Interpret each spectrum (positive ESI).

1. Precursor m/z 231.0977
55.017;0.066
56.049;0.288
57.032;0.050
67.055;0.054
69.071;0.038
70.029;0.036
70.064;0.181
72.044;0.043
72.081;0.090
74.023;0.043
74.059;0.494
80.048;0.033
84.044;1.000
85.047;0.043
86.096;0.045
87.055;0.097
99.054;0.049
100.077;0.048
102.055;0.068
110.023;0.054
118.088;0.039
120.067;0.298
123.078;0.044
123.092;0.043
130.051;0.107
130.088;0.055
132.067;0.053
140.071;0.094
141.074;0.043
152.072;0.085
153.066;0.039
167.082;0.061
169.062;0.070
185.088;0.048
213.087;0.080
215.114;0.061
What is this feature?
The ion is C9H15N2O5+. Confidence 1.00. It comes off at 92 s.
Ranked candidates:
  CC(O)C(NC(=O)C1CCC(=O)N1)C(=O)O as [M+H]+, p=0.17
  Glu-Thr, CC(O)C(NC(=O)C(N)CCC(=O)O)C(=O)O as [M+H-H2O]+, p=0.04
  other, p=0.79
Peak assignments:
  55.017 = C3H3O+ loss of C6H12N2O4
  56.049 = C3H6N+ loss of C6H9NO5
  67.055 = C5H7+ loss of C4H8N2O5
  70.064 = C4H8N+ loss of C5H7NO5
  72.044 = C3H6NO+ loss of C6H9NO4
  72.081 = C4H10N+ loss of C5H5NO5
  74.023 = C2H4NO2+ loss of C7H11NO3
  74.059 = C3H8NO+ loss of C6H7NO4
  84.044 = C4H6NO+ loss of C5H9NO4
  86.096 = C5H12N+ loss of C4H3NO5
  87.055 = C3H7N2O+ loss of C6H8O4
  100.077 = C5H10NO+ loss of C4H5NO4
  102.055 = C4H8NO2+ loss of C5H7NO3
  110.023 = C5H4NO2+ loss of C4H11NO3
  123.092 = C7H11N2+ loss of C2H4O5
  130.051 = C5H8NO3+ loss of C4H7NO2
  140.071 = C7H10NO2+ loss of C2H5NO3
  167.082 = C8H11N2O2+ loss of CH2O2 + H2O
  169.062 = C7H9N2O3+ loss of C2H6O2
  213.087 = C9H13N2O4+ loss of H2O

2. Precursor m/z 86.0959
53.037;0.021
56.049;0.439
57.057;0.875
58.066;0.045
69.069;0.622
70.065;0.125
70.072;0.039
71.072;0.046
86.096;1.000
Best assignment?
Ion C5H12N+, likely [M+H]+ of C5H11N; structure open. Confidence 0.92. It comes off at 93 s.
Ranked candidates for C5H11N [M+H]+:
  pentan-2-imine, CCCC(C)=N, p=0.12
  2-methylbutan-1-imine, CCC(C)C=N, p=0.07
  other, p=0.81
Peak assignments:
  56.049 = C3H6N+ loss of C2H6
  58.066 = C3H8N+ loss of C2H4
  69.069 = C5H9+ loss of NH3
  70.065 = C4H8N+ loss of CH4
  86.096 = precursor

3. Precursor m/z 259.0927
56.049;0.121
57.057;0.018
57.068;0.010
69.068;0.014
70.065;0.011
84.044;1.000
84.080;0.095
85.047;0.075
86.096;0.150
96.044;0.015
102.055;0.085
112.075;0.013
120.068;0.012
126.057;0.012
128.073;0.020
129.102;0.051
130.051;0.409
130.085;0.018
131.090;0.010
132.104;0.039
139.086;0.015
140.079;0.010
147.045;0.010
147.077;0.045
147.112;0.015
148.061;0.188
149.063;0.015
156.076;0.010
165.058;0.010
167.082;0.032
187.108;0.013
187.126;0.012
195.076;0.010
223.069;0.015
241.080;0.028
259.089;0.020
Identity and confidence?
The ion is C10H15N2O6+. Confidence 1.00. It comes off at 93 s.
Peak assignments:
  56.049 = C3H6N+
  84.044 = C4H6NO+ loss of C6H9NO5
  84.080 = C5H10N+ loss of C5H5NO6
  86.096 = C5H12N+ loss of C5H3NO6
  102.055 = C4H8NO2+ loss of C6H7NO4
  129.102 = C6H13N2O+ loss of C4H2O5
  130.051 = C5H8NO3+ loss of C5H7NO3
  147.077 = C5H11N2O3+ loss of C5H4O3
  148.061 = C5H10NO4+ loss of C5H5NO2

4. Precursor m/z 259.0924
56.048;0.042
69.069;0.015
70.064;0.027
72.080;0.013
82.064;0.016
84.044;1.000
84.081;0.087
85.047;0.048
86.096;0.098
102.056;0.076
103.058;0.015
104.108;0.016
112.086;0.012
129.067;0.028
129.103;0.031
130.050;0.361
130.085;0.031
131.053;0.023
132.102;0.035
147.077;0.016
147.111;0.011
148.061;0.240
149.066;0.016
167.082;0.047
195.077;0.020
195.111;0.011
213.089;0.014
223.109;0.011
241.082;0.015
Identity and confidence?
The ion is C10H15N2O6+. Confidence 1.00. It comes off at 94 s.
Peak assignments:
  84.044 = C4H6NO+ loss of C6H9NO5
  84.081 = C5H10N+ loss of C5H5NO6
  86.096 = C5H12N+ loss of C5H3NO6
  102.056 = C4H8NO2+ loss of C6H7NO4
  130.050 = C5H8NO3+ loss of C5H7NO3
  148.061 = C5H10NO4+ loss of C5H5NO2
  167.082 = C8H11N2O2+ loss of C2H4O4

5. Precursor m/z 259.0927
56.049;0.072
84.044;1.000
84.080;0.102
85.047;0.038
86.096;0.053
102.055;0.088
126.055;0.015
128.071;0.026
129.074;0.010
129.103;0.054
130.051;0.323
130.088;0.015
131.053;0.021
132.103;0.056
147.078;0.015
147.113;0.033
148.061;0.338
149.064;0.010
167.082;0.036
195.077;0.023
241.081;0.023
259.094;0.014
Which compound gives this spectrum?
Level 3: related to the [M+H]+ ion of .gamma.-Glutamyl-L-glutamic Acid, NC(CCC(=O)NC(CCC(=O)O)C(=O)O)C(=O)O, with -H2O (-18.0106 Da). That gives C10H15N2O6+. Treat the relationship as a lead only. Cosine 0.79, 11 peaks. It comes off at 95 s.
Peak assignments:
  56.049 = C3H6N+
  84.044 = C4H6NO+ loss of C6H9NO5
  84.080 = C5H10N+ loss of C5H5NO6
  102.055 = C4H8NO2+ loss of C6H7NO4
  130.051 = C5H8NO3+ loss of C5H7NO3
  148.061 = C5H10NO4+ loss of C5H5NO2
  241.081 = C10H13N2O5+ loss of H2O
  259.094 = precursor

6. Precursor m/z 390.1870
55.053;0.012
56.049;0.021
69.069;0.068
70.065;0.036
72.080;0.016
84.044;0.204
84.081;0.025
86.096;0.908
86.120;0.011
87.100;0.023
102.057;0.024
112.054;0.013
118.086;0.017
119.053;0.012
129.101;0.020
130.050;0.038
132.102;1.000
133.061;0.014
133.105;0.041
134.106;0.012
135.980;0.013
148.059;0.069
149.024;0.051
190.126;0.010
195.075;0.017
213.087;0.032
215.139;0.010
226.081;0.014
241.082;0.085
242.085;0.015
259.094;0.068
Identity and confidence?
Ion C16H28N3O8+, likely [M+H]+ of C16H27N3O8; structure open. Confidence 0.99. It comes off at 95 s.
Ranked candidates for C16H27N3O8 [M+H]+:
  Glu-Glu-Ile, CCC(C)C(NC(=O)C(CCC(=O)O)NC(=O)C(N)CCC(=O)O)C(=O)O, p=0.30
  Glu-Glu-Leu, CC(C)CC(NC(=O)C(CCC(=O)O)NC(=O)C(N)CCC(=O)O)C(=O)O, p=0.10
  Glu-Ile-Glu, CCC(C)C(NC(=O)C(N)CCC(=O)O)C(=O)NC(CCC(=O)O)C(=O)O, p=0.03
  other, p=0.57
Peak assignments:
  69.069 = C5H9+
  84.044 = C4H6NO+
  86.096 = C5H12N+
  132.102 = C6H14NO2+
  149.024 = C8H5O3+
  241.082 = C10H13N2O5+ loss of C6H15NO3

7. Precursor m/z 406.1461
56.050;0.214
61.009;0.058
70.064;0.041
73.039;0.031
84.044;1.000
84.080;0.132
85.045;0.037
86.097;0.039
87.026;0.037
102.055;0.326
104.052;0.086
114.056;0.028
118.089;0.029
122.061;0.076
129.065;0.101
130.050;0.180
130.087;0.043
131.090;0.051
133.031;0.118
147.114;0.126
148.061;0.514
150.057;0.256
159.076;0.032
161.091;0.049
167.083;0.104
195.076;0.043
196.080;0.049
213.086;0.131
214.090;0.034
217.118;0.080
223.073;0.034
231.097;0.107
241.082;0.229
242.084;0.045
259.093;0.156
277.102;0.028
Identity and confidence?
Ion C15H24N3O10+, likely [M+H]+ of C15H23N3O10; structure open. Confidence 0.97. It comes off at 95 s.
Ranked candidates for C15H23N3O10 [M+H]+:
  H-Glu-Glu-Glu-OH, NC(CCC(=O)O)C(=O)NC(CCC(=O)O)C(=O)NC(CCC(=O)O)C(=O)O, p=0.49
  NC(CCC(=O)O)C(=O)OC(=O)CCC(N)C(=O)OC(=O)C(N)CCC(=O)O, p=0.03
  other, p=0.48
Peak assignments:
  56.050 = C3H6N+
  84.044 = C4H6NO+
  84.080 = C5H10N+
  102.055 = C4H8NO2+
  122.061 = C7H8NO+
  129.065 = C5H9N2O2+
  130.050 = C5H8NO3+
  130.087 = C6H12NO2+
  147.114 = C6H15N2O2+
  148.061 = C5H10NO4+
  195.076 = C9H11N2O3+
  217.118 = C9H17N2O4+ loss of C6H7NO6
  231.097 = C9H15N2O5+ loss of C6H9NO5
  241.082 = C10H13N2O5+ loss of C5H11NO5
  259.093 = C10H15N2O6+ loss of C5H9NO4

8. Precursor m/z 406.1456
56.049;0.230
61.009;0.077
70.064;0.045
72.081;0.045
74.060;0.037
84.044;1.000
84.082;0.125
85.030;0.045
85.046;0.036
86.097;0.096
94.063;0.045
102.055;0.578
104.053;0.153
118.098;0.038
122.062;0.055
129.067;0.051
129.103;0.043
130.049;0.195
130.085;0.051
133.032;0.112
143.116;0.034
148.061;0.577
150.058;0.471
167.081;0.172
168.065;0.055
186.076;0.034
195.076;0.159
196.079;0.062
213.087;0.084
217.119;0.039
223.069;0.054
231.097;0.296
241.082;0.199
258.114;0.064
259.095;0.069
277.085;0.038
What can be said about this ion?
Ion C15H24N3O10+, likely [M+H]+ of C15H23N3O10; structure open. Confidence 0.97. It comes off at 95 s.
Ranked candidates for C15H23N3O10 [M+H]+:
  H-Glu-Glu-Glu-OH, NC(CCC(=O)O)C(=O)NC(CCC(=O)O)C(=O)NC(CCC(=O)O)C(=O)O, p=0.49
  NC(CCC(=O)O)C(=O)OC(=O)CCC(N)C(=O)OC(=O)C(N)CCC(=O)O, p=0.03
  other, p=0.48
Peak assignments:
  56.049 = C3H6N+
  70.064 = C4H8N+
  72.081 = C4H10N+
  84.044 = C4H6NO+
  84.082 = C5H10N+
  86.097 = C5H12N+
  102.055 = C4H8NO2+
  129.103 = C6H13N2O+
  148.061 = C5H10NO4+
  167.081 = C8H11N2O2+
  168.065 = C8H10NO3+
  195.076 = C9H11N2O3+
  213.087 = C9H13N2O4+ loss of C6H11NO6
  231.097 = C9H15N2O5+ loss of C6H9NO5
  241.082 = C10H13N2O5+ loss of C5H11NO5

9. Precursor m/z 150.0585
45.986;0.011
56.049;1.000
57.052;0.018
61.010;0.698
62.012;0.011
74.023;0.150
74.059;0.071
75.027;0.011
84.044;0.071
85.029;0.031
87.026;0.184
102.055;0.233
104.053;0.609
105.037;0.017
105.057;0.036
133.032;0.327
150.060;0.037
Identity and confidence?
[M+H]+ of Methionine (C5H11NO2S); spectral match. CSCCC(N)C(=O)O Stereochemistry is not determined. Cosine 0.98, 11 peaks. It comes off at 96 s.
Peak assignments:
  56.049 = C3H6N+ loss of C2H6O2S
  61.010 = C2H5S+ loss of C3H7NO2
  74.059 = C3H8NO+ loss of C2H4OS
  84.044 = C4H6NO+ loss of CH6OS
  85.029 = C4H5O2+ loss of CH7NS
  87.026 = C4H7S+ loss of CH5NO2
  102.055 = C4H8NO2+ loss of CH4S
  104.053 = C4H10NS+ loss of CH2O2
  105.037 = C4H9OS+ loss of CH3NO
  133.032 = C5H9O2S+ loss of NH3
  150.060 = precursor

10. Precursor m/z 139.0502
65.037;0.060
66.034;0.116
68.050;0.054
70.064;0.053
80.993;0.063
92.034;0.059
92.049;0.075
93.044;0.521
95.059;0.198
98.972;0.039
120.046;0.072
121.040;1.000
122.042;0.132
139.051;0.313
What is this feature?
Urocanic acid, C6H6N2O2, [M+H]+, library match (level 2). SMILES O=C(O)C=Cc1c[nH]cn1 Stereochemistry is not determined. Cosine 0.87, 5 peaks. It comes off at 96 s.
Peak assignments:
  66.034 = C4H4N+ loss of C2H3NO2
  93.044 = C5H5N2+ loss of CH2O2
  121.040 = C6H5N2O+ loss of H2O
  139.051 = precursor

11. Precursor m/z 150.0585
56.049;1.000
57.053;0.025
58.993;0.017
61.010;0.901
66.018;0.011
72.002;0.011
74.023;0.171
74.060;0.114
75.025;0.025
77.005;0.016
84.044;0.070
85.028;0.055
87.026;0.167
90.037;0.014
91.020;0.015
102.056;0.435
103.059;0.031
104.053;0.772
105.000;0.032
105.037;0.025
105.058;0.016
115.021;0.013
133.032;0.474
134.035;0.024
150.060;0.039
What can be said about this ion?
[M+H]+ of Methionine (C5H11NO2S); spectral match. CSCCC(N)C(=O)O No standard was run, so an isomer is possible. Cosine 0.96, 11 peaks. It comes off at 97 s.
Peak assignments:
  56.049 = C3H6N+ loss of C2H6O2S
  61.010 = C2H5S+ loss of C3H7NO2
  74.023 = C2H4NO2+ loss of C3H8S
  74.060 = C3H8NO+ loss of C2H4OS
  84.044 = C4H6NO+ loss of CH6OS
  85.028 = C4H5O2+ loss of CH7NS
  87.026 = C4H7S+ loss of CH5NO2
  102.056 = C4H8NO2+ loss of CH4S
  104.053 = C4H10NS+ loss of CH2O2
  105.037 = C4H9OS+ loss of CH3NO
  133.032 = C5H9O2S+ loss of NH3
  150.060 = precursor

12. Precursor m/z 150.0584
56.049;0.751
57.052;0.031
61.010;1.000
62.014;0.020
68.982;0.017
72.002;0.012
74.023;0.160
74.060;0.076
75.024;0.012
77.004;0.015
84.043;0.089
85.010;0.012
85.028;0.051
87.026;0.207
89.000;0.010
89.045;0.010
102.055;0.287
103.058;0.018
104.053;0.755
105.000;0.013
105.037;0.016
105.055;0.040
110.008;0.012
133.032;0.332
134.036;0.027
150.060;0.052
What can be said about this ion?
Methionine, C5H11NO2S, [M+H]+, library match (level 2). SMILES CSCCC(N)C(=O)O A positional isomer or stereoisomer could give the same spectrum. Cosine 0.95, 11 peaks. It comes off at 97 s.
Peak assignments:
  56.049 = C3H6N+ loss of C2H6O2S
  61.010 = C2H5S+ loss of C3H7NO2
  74.023 = C2H4NO2+ loss of C3H8S
  74.060 = C3H8NO+ loss of C2H4OS
  85.028 = C4H5O2+ loss of CH7NS
  87.026 = C4H7S+ loss of CH5NO2
  102.055 = C4H8NO2+ loss of CH4S
  104.053 = C4H10NS+ loss of CH2O2
  105.037 = C4H9OS+ loss of CH3NO
  133.032 = C5H9O2S+ loss of NH3
  150.060 = precursor

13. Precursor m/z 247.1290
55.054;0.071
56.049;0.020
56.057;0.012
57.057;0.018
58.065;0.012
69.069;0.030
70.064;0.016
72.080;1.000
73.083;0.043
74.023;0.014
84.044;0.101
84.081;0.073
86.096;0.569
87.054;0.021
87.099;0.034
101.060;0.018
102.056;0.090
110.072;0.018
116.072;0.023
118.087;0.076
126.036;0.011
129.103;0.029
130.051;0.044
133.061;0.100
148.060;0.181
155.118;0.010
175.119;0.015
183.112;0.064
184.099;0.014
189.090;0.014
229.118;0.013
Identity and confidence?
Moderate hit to Val-Glu, CC(C)C(N)C(=O)NC(CCC(=O)O)C(=O)O; C10H18N2O5 as [M+H]+. The formula is firmer than the structure. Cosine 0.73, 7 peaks. It comes off at 98 s.
Peak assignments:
  55.054 = C4H7+ loss of C6H12N2O5
  72.080 = C4H10N+ loss of C6H9NO5
  84.044 = C4H6NO+ loss of C6H13NO4
  102.056 = C4H8NO2+ loss of C6H11NO3
  130.051 = C5H8NO3+ loss of C5H11NO2
  148.060 = C5H10NO4+ loss of C5H9NO

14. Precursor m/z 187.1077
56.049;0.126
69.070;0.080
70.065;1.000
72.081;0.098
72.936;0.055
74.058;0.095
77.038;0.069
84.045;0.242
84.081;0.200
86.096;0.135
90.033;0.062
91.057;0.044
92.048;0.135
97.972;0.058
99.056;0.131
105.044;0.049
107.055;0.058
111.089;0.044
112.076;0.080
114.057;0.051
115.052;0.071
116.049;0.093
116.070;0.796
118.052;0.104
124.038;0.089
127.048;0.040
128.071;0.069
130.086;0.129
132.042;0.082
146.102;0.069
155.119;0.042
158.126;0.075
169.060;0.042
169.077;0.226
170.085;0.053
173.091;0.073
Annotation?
Ion C8H15N2O3+, likely [M+H]+ of C8H14N2O3; structure open. Confidence 0.98. It comes off at 98 s.
Ranked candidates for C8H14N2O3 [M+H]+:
  Alanyl-proline, CC(N)C(=O)N1CCCC1C(=O)O, p=0.20
  1-[2-(methylamino)acetyl]pyrrolidine-2-carboxylic acid, CNCC(=O)N1CCCC1C(=O)O, p=0.03
  other, p=0.77
Peak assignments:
  69.070 = C5H9+ loss of C3H6N2O3
  70.065 = C4H8N+ loss of C4H7NO3
  72.081 = C4H10N+ loss of C4H5NO3
  77.038 = C6H5+ loss of C2H10N2O3
  84.045 = C4H6NO+ loss of C4H9NO2
  84.081 = C5H10N+ loss of C3H5NO3
  86.096 = C5H12N+ loss of C3H3NO3
  99.056 = C4H7N2O+ loss of C4H8O2
  112.076 = C6H10NO+ loss of C2H5NO2
  116.049 = C8H6N+ loss of H9NO3
  116.070 = C5H10NO2+ loss of C3H5NO
  118.052 = C7H6N2+•
  128.071 = C6H10NO2+ loss of C2H5NO
  130.086 = C6H12NO2+ loss of C2H3NO

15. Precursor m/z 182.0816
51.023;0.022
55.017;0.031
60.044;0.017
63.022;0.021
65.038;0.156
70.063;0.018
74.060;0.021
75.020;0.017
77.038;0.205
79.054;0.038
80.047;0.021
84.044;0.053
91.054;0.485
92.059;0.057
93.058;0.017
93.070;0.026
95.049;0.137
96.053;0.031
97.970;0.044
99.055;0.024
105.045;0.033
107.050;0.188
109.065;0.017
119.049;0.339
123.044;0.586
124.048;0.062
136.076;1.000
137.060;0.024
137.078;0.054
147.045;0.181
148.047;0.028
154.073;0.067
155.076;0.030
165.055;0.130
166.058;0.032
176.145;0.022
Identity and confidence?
C9H11NO3, seen as [M+H]+. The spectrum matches Tyrosine, NC(Cc1ccc(O)cc1)C(=O)O (MSI level 2). Stereochemistry is not determined. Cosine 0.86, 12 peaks. It comes off at 98 s.
Peak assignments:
  65.038 = C5H5+ loss of C4H7NO3
  77.038 = C6H5+ phenyl
  91.054 = C7H7+ benzyl/tropylium
  95.049 = C6H7O+ loss of C3H5NO2
  107.050 = C7H7O+ hydroxybenzyl
  109.065 = C7H9O+ loss of C2H3NO2
  119.049 = C8H7O+ loss of CH5NO2
  123.044 = C7H7O2+ loss of C2H5NO
  136.076 = C8H10NO+ tyrosine immonium
  147.045 = C9H7O2+ loss of H2O + NH3
  165.055 = C9H9O3+ loss of NH3

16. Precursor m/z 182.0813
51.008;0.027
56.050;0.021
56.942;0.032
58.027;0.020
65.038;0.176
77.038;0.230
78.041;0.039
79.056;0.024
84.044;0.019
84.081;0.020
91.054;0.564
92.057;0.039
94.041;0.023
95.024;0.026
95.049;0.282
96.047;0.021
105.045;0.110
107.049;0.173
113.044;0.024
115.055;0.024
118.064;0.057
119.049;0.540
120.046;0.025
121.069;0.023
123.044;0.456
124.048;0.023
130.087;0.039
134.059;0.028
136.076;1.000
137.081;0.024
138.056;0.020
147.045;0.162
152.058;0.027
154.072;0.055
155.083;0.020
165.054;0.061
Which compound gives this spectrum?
[M+H]+ of Tyrosine (C9H11NO3); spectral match. NC(Cc1ccc(O)cc1)C(=O)O. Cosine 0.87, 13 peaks. It comes off at 99 s.
Peak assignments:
  65.038 = C5H5+ loss of C4H7NO3
  77.038 = C6H5+ phenyl
  91.054 = C7H7+ benzyl/tropylium
  95.049 = C6H7O+ loss of C3H5NO2
  107.049 = C7H7O+ hydroxybenzyl
  118.064 = C8H8N+ loss of CH2O2 + H2O
  119.049 = C8H7O+ loss of CH5NO2
  123.044 = C7H7O2+ loss of C2H5NO
  136.076 = C8H10NO+ tyrosine immonium
  147.045 = C9H7O2+ loss of H2O + NH3
  165.054 = C9H9O3+ loss of NH3

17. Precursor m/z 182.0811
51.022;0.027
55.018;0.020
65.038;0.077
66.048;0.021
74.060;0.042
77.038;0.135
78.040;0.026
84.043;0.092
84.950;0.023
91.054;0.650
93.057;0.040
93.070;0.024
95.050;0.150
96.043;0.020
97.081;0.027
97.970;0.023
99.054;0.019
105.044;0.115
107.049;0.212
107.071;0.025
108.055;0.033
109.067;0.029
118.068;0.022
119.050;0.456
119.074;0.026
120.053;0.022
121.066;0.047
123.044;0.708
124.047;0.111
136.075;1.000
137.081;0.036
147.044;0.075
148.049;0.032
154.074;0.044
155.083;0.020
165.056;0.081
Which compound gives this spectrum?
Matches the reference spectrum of Tyrosine. Formula C9H11NO3, ion [M+H]+, structure NC(Cc1ccc(O)cc1)C(=O)O. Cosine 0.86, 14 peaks. It comes off at 100 s.
Peak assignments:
  65.038 = C5H5+ loss of C4H7NO3
  77.038 = C6H5+ phenyl
  91.054 = C7H7+ benzyl/tropylium
  93.070 = C7H9+ loss of C2H3NO3
  95.050 = C6H7O+ loss of C3H5NO2
  107.049 = C7H7O+ hydroxybenzyl
  119.050 = C8H7O+ loss of CH5NO2
  121.066 = C8H9O+ loss of CH3NO2
  123.044 = C7H7O2+ loss of C2H5NO
  136.075 = C8H10NO+ tyrosine immonium
  147.044 = C9H7O2+ loss of H2O + NH3

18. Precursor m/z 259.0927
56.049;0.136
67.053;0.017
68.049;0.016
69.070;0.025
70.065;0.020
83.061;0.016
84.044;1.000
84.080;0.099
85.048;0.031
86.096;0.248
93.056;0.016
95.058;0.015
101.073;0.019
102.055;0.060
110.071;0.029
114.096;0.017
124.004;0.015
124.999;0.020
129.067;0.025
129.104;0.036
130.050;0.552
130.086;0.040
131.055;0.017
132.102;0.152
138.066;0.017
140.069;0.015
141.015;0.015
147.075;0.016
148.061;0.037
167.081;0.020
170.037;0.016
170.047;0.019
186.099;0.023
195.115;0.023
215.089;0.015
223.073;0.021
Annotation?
The ion is C10H15N2O6+. Class: Carboxylic acids and derivatives. Confidence 1.00. It comes off at 100 s.
Peak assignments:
  56.049 = C3H6N+
  84.044 = C4H6NO+ loss of C6H9NO5
  86.096 = C5H12N+ loss of C5H3NO6
  102.055 = C4H8NO2+ loss of C6H7NO4
  130.050 = C5H8NO3+ loss of C5H7NO3
  130.086 = C6H12NO2+ loss of C4H3NO4

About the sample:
Organism or sample type: Pseudomonas aeruginosa
MS platform: timsTOF Pro
Preparation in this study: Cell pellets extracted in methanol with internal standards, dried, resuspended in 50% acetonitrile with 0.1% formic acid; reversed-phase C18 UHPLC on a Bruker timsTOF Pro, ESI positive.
This injection: extract: methanol; medium: LB medium; strain: isolate Psae1439; material: bacterial cell pellet; method: reversed-phase C18 LC-MS, ESI positive, timsTOF Pro; time: grown to OD600 about 2
Data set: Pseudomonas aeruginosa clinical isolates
